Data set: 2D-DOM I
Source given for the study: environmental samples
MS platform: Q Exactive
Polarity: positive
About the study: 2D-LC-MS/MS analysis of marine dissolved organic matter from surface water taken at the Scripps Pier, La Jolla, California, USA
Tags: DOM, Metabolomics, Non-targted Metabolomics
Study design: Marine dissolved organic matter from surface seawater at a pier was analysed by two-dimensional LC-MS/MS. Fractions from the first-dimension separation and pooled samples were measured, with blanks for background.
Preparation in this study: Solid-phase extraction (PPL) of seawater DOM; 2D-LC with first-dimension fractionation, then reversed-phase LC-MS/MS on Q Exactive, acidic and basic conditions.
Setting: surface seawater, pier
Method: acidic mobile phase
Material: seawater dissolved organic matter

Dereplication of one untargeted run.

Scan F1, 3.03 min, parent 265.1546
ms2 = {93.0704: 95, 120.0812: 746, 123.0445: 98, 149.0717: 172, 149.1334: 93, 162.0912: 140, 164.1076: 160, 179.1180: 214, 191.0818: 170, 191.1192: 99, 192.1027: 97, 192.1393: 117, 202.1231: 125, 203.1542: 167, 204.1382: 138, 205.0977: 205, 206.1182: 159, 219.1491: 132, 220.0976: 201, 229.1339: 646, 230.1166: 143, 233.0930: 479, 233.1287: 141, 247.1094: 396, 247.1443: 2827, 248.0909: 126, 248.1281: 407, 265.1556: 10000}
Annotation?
Ion formula C14H21N2O3+; adduct and structure open. (p = 0.98).
Peak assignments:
120.0812: C8H10N+
149.0717: C8H9N2O+
162.0912: C10H12NO+
164.1076: C10H14NO+
179.1180: C10H15N2O+ (C4H6O2 lost)
191.0818: C10H11N2O2+ (C4H10O lost)
192.1393: C12H18NO+ (C2H3NO2 lost)
202.1231: C13H16NO+ (CH5NO2 lost)
203.1542: C13H19N2+ (CH2O3 lost)
204.1382: C13H18NO+ (CH3NO2 lost)
205.0977: C11H13N2O2+ (C3H8O lost)
206.1182: C12H16NO2+ (C2H5NO lost)
219.1491: C13H19N2O+ (CH2O2 lost)
220.0976: C12H14NO3+ (C2H7N lost)
229.1339: C14H17N2O+ (2 H2O lost)
233.1287: C13H17N2O2+ (CH4O lost)
247.1443: C14H19N2O2+ (H2O lost)
248.1281: C14H18NO3+ (NH3 lost)
265.1556: C14H21N2O3+ (precursor)

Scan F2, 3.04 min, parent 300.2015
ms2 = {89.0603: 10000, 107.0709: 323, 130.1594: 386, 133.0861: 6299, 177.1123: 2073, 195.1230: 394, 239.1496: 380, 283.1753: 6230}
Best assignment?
C12H26O7, seen as [M+NH4]+; assigned to Hexaethylene glycol, OCCOCCOCCOCCOCCOCCO. Class: Organooxygen compounds. (p = 0.95).
Peak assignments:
89.0603: C4H9O2+ (*CCOCCO)
133.0861: C6H13O3+ (*CCOCCOCCO)
283.1753: C12H27O7+ (NH3 lost)
Structure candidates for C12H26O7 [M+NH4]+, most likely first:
Hexaethylene glycol, OCCOCCOCCOCCOCCOCCO, p=0.95
none of these, p=0.05

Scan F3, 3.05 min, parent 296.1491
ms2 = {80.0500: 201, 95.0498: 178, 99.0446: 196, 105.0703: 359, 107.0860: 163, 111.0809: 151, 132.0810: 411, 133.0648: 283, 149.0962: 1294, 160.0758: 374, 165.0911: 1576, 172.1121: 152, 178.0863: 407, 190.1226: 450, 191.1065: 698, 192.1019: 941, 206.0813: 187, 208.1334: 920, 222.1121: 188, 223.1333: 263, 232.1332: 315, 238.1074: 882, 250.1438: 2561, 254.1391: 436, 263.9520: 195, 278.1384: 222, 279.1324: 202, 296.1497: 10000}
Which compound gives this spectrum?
C15H22NO5+; most likely C15H21NO5 as [M+H]+. No structure assigned. (p = 0.88).
Peak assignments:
80.0500: C5H6N+
95.0498: C6H7O+
99.0446: C5H7O2+
105.0703: C8H9+
107.0860: C8H11+
111.0809: C7H11O+
132.0810: C9H10N+
133.0648: C9H9O+
149.0962: C10H13O+
160.0758: C10H10NO+
165.0911: C10H13O2+
172.1121: C12H14N+
178.0863: C10H12NO2+
190.1226: C12H16NO+
191.1065: C12H15O2+
192.1019: C11H14NO2+
206.0813: C11H12NO3+ (C4H10O2 lost)
208.1334: C12H18NO2+ (C3H4O3 lost)
222.1121: C12H16NO3+ (C3H6O2 lost)
223.1333: C13H19O3+ (C2H3NO2 lost)
232.1332: C14H18NO2+ (CH2O2 + H2O lost)
238.1074: C12H16NO4+ (C3H6O lost)
250.1438: C14H20NO3+ (CH2O2 lost)
254.1391: C13H20NO4+ (C2H2O lost)
278.1384: C15H20NO4+ (H2O lost)
296.1497: C15H22NO5+ (precursor)

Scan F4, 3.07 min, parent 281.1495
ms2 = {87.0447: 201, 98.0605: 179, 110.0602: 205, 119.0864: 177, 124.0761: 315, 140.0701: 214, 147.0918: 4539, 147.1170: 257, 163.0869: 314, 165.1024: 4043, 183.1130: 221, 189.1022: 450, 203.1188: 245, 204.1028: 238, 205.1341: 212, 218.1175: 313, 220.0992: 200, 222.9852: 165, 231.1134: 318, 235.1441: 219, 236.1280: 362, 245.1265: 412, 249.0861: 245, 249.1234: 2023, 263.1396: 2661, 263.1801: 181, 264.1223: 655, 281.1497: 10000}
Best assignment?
Tentative composition C14H21N2O4+. (p = 0.88).
Peak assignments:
87.0447: C4H7O2+
110.0602: C6H8NO+
124.0761: C7H10NO+
140.0701: C7H10NO2+
147.0918: C9H11N2+
147.1170: C11H15+
163.0869: C9H11N2O+
165.1024: C9H13N2O+
183.1130: C9H15N2O2+ (C5H6O2 lost)
189.1022: C11H13N2O+ (C3H8O3 lost)
203.1188: C12H15N2O+ (C2H6O3 lost)
204.1028: C12H14NO2+ (C2H7NO2 lost)
205.1341: C12H17N2O+ (C2H4O3 lost)
218.1175: C13H16NO2+ (CH5NO2 lost)
231.1134: C13H15N2O2+ (CH6O2 lost)
235.1441: C13H19N2O2+ (CH2O2 lost)
236.1280: C13H18NO3+ (CH3NO lost)
249.1234: C13H17N2O3+ (CH4O lost)
263.1396: C14H19N2O3+ (H2O lost)
281.1497: C14H21N2O4+ (precursor)

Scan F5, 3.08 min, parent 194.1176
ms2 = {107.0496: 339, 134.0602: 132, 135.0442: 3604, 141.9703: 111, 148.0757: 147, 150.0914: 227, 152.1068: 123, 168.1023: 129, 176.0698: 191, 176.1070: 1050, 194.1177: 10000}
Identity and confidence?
C11H16NO2+; most likely C11H15NO2 as [M+H]+. No structure assigned. (p = 0.85).
Peak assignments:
107.0496: C7H7O+ (C4H9NO lost)
135.0442: C8H7O2+ (C3H9N lost)
148.0757: C9H10NO+ (C2H6O lost)
150.0914: C9H12NO+ (C2H4O lost)
176.1070: C11H14NO+ (H2O lost)
194.1177: C11H16NO2+ (precursor)
Structure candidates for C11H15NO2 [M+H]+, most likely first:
2-phenyl-2-(propylamino)acetic acid, CCCNC(C(=O)O)c1ccccc1, p=0.14
2-phenyl-2-(trimethylazaniumyl)acetate, C[N+](C)(C)C(C(=O)[O-])c1ccccc1, p=0.07
none of these, p=0.79

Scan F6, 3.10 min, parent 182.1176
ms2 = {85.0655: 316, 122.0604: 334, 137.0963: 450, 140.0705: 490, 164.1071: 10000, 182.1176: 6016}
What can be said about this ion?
C10H16NO2+; most likely C10H15NO2 as [M+H]+. No structure assigned. (p = 0.95).
Peak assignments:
137.0963: C9H13O+ (CH3NO lost)
140.0705: C7H10NO2+ (C3H6 lost)
164.1071: C10H14NO+ (H2O lost)
182.1176: C10H16NO2+ (precursor)

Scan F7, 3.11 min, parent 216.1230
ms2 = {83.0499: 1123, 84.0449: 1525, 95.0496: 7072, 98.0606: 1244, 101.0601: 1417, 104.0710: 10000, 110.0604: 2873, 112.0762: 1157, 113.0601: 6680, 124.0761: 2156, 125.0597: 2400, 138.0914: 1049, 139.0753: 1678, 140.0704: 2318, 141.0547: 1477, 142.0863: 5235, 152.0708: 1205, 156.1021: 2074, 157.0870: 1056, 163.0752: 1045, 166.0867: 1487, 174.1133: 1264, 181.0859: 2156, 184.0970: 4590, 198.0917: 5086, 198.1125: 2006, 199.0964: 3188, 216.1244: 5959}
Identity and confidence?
Ion formula C10H18NO4+; adduct and structure open. (p = 1.00).
Peak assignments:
83.0499: C5H7O+
84.0449: C4H6NO+
95.0496: C6H7O+
98.0606: C5H8NO+
101.0601: C5H9O2+
104.0710: C4H10NO2+
110.0604: C6H8NO+
112.0762: C6H10NO+
113.0601: C6H9O2+
124.0761: C7H10NO+ (C3H8O3 lost)
125.0597: C7H9O2+ (C3H9NO2 lost)
138.0914: C8H12NO+ (C2H6O3 lost)
139.0753: C8H11O2+ (C2H7NO2 lost)
140.0704: C7H10NO2+ (C3H8O2 lost)
141.0547: C7H9O3+ (C3H9NO lost)
142.0863: C7H12NO2+ (C3H6O2 lost)
152.0708: C8H10NO2+ (C2H8O2 lost)
156.1021: C8H14NO2+ (C2H4O2 lost)
157.0870: C8H13O3+ (C2H5NO lost)
163.0752: C10H11O2+ (2 H2O + NH3 lost)
166.0867: C9H12NO2+ (CH6O2 lost)
174.1133: C8H16NO3+ (C2H2O lost)
181.0859: C10H13O3+ (H2O + NH3 lost)
184.0970: C9H14NO3+ (CH4O lost)
198.1125: C10H16NO3+ (H2O lost)
199.0964: C10H15O4+ (NH3 lost)
216.1244: C10H18NO4+ (precursor)

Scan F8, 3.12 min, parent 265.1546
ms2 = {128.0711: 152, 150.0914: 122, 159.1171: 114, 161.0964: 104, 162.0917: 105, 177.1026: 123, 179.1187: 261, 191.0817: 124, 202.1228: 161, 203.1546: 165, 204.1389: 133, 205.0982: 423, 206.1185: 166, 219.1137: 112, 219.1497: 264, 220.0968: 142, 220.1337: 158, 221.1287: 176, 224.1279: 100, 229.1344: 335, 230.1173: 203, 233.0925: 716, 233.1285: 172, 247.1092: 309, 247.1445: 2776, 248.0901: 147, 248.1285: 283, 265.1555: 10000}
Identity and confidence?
Ion formula C14H21N2O3+; adduct and structure open. (p = 0.98).
Peak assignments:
128.0711: C6H10NO2+
150.0914: C9H12NO+
159.1171: C12H15+
177.1026: C10H13N2O+ (C4H8O2 lost)
179.1187: C10H15N2O+ (C4H6O2 lost)
191.0817: C10H11N2O2+ (C4H10O lost)
202.1228: C13H16NO+ (CH5NO2 lost)
203.1546: C13H19N2+ (CH2O3 lost)
204.1389: C13H18NO+ (CH3NO2 lost)
205.0982: C11H13N2O2+ (C3H8O lost)
206.1185: C12H16NO2+ (C2H5NO lost)
219.1137: C12H15N2O2+ (C2H6O lost)
219.1497: C13H19N2O+ (CH2O2 lost)
220.0968: C12H14NO3+ (C2H7N lost)
220.1337: C13H18NO2+ (CH3NO lost)
221.1287: C12H17N2O2+ (C2H4O lost)
229.1344: C14H17N2O+ (2 H2O lost)
230.1173: C14H16NO2+ (H2O + NH3 lost)
233.1285: C13H17N2O2+ (CH4O lost)
247.1445: C14H19N2O2+ (H2O lost)
248.1285: C14H18NO3+ (NH3 lost)
265.1555: C14H21N2O3+ (precursor)

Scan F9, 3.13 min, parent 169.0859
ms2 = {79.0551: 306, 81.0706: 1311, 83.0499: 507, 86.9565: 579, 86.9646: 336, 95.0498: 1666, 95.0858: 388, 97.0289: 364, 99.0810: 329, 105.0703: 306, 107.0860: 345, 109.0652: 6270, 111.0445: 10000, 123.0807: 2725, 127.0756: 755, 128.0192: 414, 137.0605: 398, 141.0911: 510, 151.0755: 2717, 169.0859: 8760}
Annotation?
Ion formula C9H13O3+; adduct and structure open. (p = 1.00).
Peak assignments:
81.0706: C6H9+ (C3H4O3 lost)
83.0499: C5H7O+ (C4H6O2 lost)
95.0498: C6H7O+ (C3H6O2 lost)
109.0652: C7H9O+ (C2H4O2 lost)
111.0445: C6H7O2+ (C3H6O lost)
123.0807: C8H11O+ (CH2O2 lost)
127.0756: C7H11O2+ (C2H2O lost)
141.0911: C8H13O2+ (CO lost)
151.0755: C9H11O2+ (H2O lost)
169.0859: C9H13O3+ (precursor)
Structure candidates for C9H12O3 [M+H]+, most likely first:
3-methyl-2-(3-oxobutyl)-2H-furan-5-one, CC(=O)CCC1OC(=O)C=C1C, p=0.18
Epoxyoxophorone, CC1(C)CC(=O)C2OC2(C)C1=O, p=0.04
2-(3-oxobutyl)cyclopentane-1,3-dione, CC(=O)CCC1C(=O)CCC1=O, p=0.03
CC(=O)CCC1=C(C)COC1=O (in silico), p=0.03
none of these, p=0.72

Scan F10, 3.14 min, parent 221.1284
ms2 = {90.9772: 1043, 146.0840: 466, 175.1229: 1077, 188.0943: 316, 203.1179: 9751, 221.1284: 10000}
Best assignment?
C12H17N2O2+; most likely C12H16N2O2 as [M+H]+. No structure assigned. (p = 0.79).
Peak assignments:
175.1229: C11H15N2+ (CH2O2 lost)
203.1179: C12H15N2O+ (H2O lost)
221.1284: C12H17N2O2+ (precursor)

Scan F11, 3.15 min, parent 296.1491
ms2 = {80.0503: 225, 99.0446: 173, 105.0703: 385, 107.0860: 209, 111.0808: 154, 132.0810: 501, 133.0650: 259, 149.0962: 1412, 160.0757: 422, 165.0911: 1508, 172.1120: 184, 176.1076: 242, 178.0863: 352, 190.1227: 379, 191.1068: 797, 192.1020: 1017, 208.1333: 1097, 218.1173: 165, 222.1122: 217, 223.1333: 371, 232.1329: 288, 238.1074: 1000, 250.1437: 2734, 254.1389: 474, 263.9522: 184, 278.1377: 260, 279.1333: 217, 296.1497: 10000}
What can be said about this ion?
C15H22NO5+; most likely C15H21NO5 as [M+H]+. No structure assigned. (p = 0.89).
Peak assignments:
80.0503: C5H6N+
99.0446: C5H7O2+
105.0703: C8H9+
107.0860: C8H11+
111.0808: C7H11O+
132.0810: C9H10N+
133.0650: C9H9O+
149.0962: C10H13O+
160.0757: C10H10NO+
165.0911: C10H13O2+
172.1120: C12H14N+
176.1076: C11H14NO+
178.0863: C10H12NO2+
190.1227: C12H16NO+
191.1068: C12H15O2+
192.1020: C11H14NO2+
208.1333: C12H18NO2+ (C3H4O3 lost)
218.1173: C13H16NO2+ (C2H6O3 lost)
222.1122: C12H16NO3+ (C3H6O2 lost)
223.1333: C13H19O3+ (C2H3NO2 lost)
232.1329: C14H18NO2+ (CH2O2 + H2O lost)
238.1074: C12H16NO4+ (C3H6O lost)
250.1437: C14H20NO3+ (CH2O2 lost)
254.1389: C13H20NO4+ (C2H2O lost)
296.1497: C15H22NO5+ (precursor)

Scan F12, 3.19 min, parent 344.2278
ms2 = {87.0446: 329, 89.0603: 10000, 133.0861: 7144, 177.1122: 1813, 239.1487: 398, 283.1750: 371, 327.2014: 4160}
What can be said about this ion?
C14H30O8, seen as [M+NH4]+; assigned to heptaethylene glycol, OCCOCCOCCOCCOCCOCCOCCO. Class: Organooxygen compounds. (p = 0.96).
Peak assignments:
89.0603: C4H9O2+ (*CCOCCO)
133.0861: C6H13O3+ (*CCOCCOCCO)
177.1122: C8H17O4+ (*CCOCCOCCOCCO)
327.2014: C14H31O8+ (NH3 lost)
Structure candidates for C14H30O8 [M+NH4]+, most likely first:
heptaethylene glycol, OCCOCCOCCOCCOCCOCCOCCO, p=0.96
none of these, p=0.04

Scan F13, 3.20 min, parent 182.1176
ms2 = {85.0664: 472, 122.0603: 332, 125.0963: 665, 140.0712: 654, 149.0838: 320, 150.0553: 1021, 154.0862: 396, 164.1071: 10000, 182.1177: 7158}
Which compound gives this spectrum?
C10H16NO2+; most likely C10H15NO2 as [M+H]+. No structure assigned. (p = 0.93).
Peak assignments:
125.0963: C8H13O+ (C2H3NO lost)
140.0712: C7H10NO2+ (C3H6 lost)
164.1071: C10H14NO+ (H2O lost)
182.1177: C10H16NO2+ (precursor)

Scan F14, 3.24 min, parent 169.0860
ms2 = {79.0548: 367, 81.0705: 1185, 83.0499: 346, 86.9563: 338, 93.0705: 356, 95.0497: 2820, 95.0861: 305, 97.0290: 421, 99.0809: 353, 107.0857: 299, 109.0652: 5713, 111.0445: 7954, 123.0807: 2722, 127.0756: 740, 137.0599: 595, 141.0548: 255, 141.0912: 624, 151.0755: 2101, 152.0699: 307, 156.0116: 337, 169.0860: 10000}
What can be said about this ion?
C9H13O3+; most likely C9H12O3 as [M+H]+. No structure assigned. (p = 0.84).
Peak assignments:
79.0548: C6H7+ (C3H6O3 lost)
81.0705: C6H9+ (C3H4O3 lost)
83.0499: C5H7O+ (C4H6O2 lost)
93.0705: C7H9+ (C2H4O3 lost)
95.0497: C6H7O+ (C3H6O2 lost)
97.0290: C5H5O2+ (C4H8O lost)
99.0809: C6H11O+ (C3H2O2 lost)
109.0652: C7H9O+ (C2H4O2 lost)
111.0445: C6H7O2+ (C3H6O lost)
123.0807: C8H11O+ (CH2O2 lost)
127.0756: C7H11O2+ (C2H2O lost)
137.0599: C8H9O2+ (CH4O lost)
141.0912: C8H13O2+ (CO lost)
151.0755: C9H11O2+ (H2O lost)
169.0860: C9H13O3+ (precursor)

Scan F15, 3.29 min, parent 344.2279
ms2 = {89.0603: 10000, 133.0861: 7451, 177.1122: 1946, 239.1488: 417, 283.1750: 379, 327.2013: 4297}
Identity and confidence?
C14H30O8, seen as [M+NH4]+; assigned to heptaethylene glycol, OCCOCCOCCOCCOCCOCCOCCO. Class: Organooxygen compounds. (p = 0.96).
Peak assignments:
89.0603: C4H9O2+ (*CCOCCO)
133.0861: C6H13O3+ (*CCOCCOCCO)
177.1122: C8H17O4+ (*CCOCCOCCOCCO)
239.1488: C10H23O6+ (*OCCOCCOCCOCCOCCO)
327.2013: C14H31O8+ (NH3 lost)
Structure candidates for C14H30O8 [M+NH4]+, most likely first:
heptaethylene glycol, OCCOCCOCCOCCOCCOCCOCCO, p=0.96
none of these, p=0.04

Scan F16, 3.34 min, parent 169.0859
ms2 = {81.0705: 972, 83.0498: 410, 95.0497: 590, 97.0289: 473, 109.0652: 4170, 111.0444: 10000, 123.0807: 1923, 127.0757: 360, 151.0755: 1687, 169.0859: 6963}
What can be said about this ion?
C9H13O3+; most likely C9H12O3 as [M+H]+. No structure assigned. (p = 0.85).
Peak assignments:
81.0705: C6H9+ (C3H4O3 lost)
83.0498: C5H7O+ (C4H6O2 lost)
95.0497: C6H7O+ (C3H6O2 lost)
97.0289: C5H5O2+ (C4H8O lost)
109.0652: C7H9O+ (C2H4O2 lost)
111.0444: C6H7O2+ (C3H6O lost)
123.0807: C8H11O+ (CH2O2 lost)
151.0755: C9H11O2+ (H2O lost)
169.0859: C9H13O3+ (precursor)

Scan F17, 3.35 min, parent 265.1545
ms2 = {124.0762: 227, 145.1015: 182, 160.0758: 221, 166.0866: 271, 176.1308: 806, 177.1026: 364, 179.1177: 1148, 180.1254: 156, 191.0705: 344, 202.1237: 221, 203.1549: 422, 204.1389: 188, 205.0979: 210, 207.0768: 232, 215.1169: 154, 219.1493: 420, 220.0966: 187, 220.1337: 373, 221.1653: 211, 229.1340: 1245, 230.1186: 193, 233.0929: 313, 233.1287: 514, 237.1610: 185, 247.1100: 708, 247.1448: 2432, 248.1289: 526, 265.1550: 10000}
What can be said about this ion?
Ion formula C14H21N2O3+; adduct and structure open. (p = 0.99).
Peak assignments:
124.0762: C7H10NO+
145.1015: C11H13+
160.0758: C10H10NO+
166.0866: C9H12NO2+ (C5H9NO lost)
176.1308: C11H16N2+•
177.1026: C10H13N2O+ (C4H8O2 lost)
179.1177: C10H15N2O+ (C4H6O2 lost)
191.0705: C11H11O3+ (C3H10N2 lost)
202.1237: C13H16NO+ (CH5NO2 lost)
203.1549: C13H19N2+ (CH2O3 lost)
204.1389: C13H18NO+ (CH3NO2 lost)
205.0979: C11H13N2O2+ (C3H8O lost)
207.0768: C10H11N2O3+ (C4H10 lost)
219.1493: C13H19N2O+ (CH2O2 lost)
220.0966: C12H14NO3+ (C2H7N lost)
220.1337: C13H18NO2+ (CH3NO lost)
221.1653: C13H21N2O+ (CO2 lost)
229.1340: C14H17N2O+ (2 H2O lost)
230.1186: C14H16NO2+ (H2O + NH3 lost)
233.1287: C13H17N2O2+ (CH4O lost)
237.1610: C13H21N2O2+ (CO lost)
247.1448: C14H19N2O2+ (H2O lost)
248.1289: C14H18NO3+ (NH3 lost)
265.1550: C14H21N2O3+ (precursor)

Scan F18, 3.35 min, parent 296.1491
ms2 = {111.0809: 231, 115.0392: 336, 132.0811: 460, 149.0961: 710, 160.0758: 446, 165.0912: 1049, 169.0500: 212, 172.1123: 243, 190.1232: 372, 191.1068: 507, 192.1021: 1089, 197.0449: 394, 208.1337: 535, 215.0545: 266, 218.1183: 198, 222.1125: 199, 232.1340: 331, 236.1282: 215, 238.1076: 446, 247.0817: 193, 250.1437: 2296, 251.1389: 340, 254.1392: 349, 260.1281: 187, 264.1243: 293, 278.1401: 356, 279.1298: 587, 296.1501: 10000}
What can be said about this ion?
C15H22NO5+; most likely C15H21NO5 as [M+H]+. No structure assigned. (p = 0.83).
Peak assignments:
111.0809: C7H11O+
115.0392: C5H7O3+
132.0811: C9H10N+
149.0961: C10H13O+
160.0758: C10H10NO+
165.0912: C10H13O2+
169.0500: C8H9O4+
172.1123: C12H14N+
190.1232: C12H16NO+
191.1068: C12H15O2+
192.1021: C11H14NO2+
197.0449: C9H9O5+ (C6H13N lost)
208.1337: C12H18NO2+ (C3H4O3 lost)
218.1183: C13H16NO2+ (C2H6O3 lost)
222.1125: C12H16NO3+ (C3H6O2 lost)
232.1340: C14H18NO2+ (CH2O2 + H2O lost)
236.1282: C13H18NO3+ (C2H4O2 lost)
238.1076: C12H16NO4+ (C3H6O lost)
250.1437: C14H20NO3+ (CH2O2 lost)
254.1392: C13H20NO4+ (C2H2O lost)
260.1281: C15H18NO3+ (2 H2O lost)
264.1243: C14H18NO4+ (CH4O lost)
278.1401: C15H20NO4+ (H2O lost)
296.1501: C15H22NO5+ (precursor)

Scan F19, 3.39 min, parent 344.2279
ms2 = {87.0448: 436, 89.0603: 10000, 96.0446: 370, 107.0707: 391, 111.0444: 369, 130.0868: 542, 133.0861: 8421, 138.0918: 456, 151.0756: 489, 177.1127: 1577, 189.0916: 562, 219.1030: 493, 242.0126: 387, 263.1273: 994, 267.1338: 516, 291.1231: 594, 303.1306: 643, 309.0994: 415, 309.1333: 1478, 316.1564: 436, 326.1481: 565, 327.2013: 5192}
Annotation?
C14H30O8, seen as [M+NH4]+; assigned to heptaethylene glycol, OCCOCCOCCOCCOCCOCCOCCO. Class: Organooxygen compounds. (p = 0.92).
Peak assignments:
87.0448: C4H7O2+
89.0603: C4H9O2+ (*CCOCCO)
133.0861: C6H13O3+ (*CCOCCOCCO)
151.0756: C9H11O2+
177.1127: C8H17O4+ (*CCOCCOCCOCCO)
189.0916: C12H13O2+
327.2013: C14H31O8+ (NH3 lost)
Structure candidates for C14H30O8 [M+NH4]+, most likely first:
heptaethylene glycol, OCCOCCOCCOCCOCCOCCOCCO, p=0.92
none of these, p=0.08

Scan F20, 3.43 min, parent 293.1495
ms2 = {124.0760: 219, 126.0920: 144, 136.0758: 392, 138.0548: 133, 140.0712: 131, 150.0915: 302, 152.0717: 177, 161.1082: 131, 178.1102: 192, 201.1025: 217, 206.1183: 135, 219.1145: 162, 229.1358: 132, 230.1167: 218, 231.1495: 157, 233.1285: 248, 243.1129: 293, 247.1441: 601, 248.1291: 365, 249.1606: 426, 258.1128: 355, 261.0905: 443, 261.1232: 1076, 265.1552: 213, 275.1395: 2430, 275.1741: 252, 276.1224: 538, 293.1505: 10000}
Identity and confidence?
Ion formula C15H21N2O4+; adduct and structure open. (p = 1.00).
Peak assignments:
124.0760: C7H10NO+
126.0920: C7H12NO+
136.0758: C8H10NO+
138.0548: C7H8NO2+
140.0712: C7H10NO2+
150.0915: C9H12NO+
152.0717: C8H10NO2+
161.1082: C10H13N2+
201.1025: C12H13N2O+ (C3H8O3 lost)
206.1183: C12H16NO2+ (C3H5NO2 lost)
231.1495: C14H19N2O+ (CH2O3 lost)
233.1285: C13H17N2O2+ (C2H4O2 lost)
243.1129: C14H15N2O2+ (CH6O2 lost)
247.1441: C14H19N2O2+ (CH2O2 lost)
248.1291: C14H18NO3+ (CH3NO lost)
249.1606: C14H21N2O2+ (CO2 lost)
258.1128: C15H16NO3+ (H2O + NH3 lost)
261.1232: C14H17N2O3+ (CH4O lost)
265.1552: C14H21N2O3+ (CO lost)
275.1395: C15H19N2O3+ (H2O lost)
293.1505: C15H21N2O4+ (precursor)
